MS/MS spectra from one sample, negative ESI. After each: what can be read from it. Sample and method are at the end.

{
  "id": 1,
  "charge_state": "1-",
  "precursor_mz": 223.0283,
  "ms2": [[59.014, 999, "C2H3O2-"], [61.988, 30], [74.990, 252, "C2H3OS-"], [93.001, 156, "C2H5O2S-"], [141.017, 100], [149.009, 101, "C4H5O6- (loss of C3H6S)"], [223.028, 197, "C7H11O6S- (precursor)"]]
}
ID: Formula only (level 4): ion C7H11O6S-; adduct uncertain. It comes off at 0.1 min. Energy setting: 35.

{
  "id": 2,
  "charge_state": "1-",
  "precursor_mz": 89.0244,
  "ms2": [[41.003, 221, "C2HO- (loss of CH4O2)"], [42.009, 63], [43.019, 999, "C2H3O- (loss of CH2O2)"], [45.993, 32], [59.014, 54, "C2H3O2- (loss of CH2O)"], [60.993, 25], [71.014, 21], [89.024, 636, "C3H5O3- (precursor)"]]
}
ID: The ion is C3H5O3-. It comes off at 0.6 min. Energy setting: 35.

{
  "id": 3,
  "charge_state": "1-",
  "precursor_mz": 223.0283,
  "ms2": [[59.967, 68], [74.991, 999, "C2H3OS-"], [93.001, 652, "C2H5O2S-"], [149.009, 450, "C4H5O6- (loss of C3H6S)"], [150.988, 31], [206.997, 64, "C6H7O6S- (loss of CH4)"], [223.028, 877, "C7H11O6S- (precursor)"]]
}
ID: Level 4: C7H11O6S-. It comes off at 1.1 min. Energy setting: 35.

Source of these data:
Sample origin: Homo sapiens
Mass spectrometer: Thermo Orbitrap Fusion Lumos Tribrid
Preparation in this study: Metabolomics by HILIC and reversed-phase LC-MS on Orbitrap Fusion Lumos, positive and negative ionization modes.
Method: HILIC negative mode
Material: CAR-T cells
Treatment: untreated control
Health: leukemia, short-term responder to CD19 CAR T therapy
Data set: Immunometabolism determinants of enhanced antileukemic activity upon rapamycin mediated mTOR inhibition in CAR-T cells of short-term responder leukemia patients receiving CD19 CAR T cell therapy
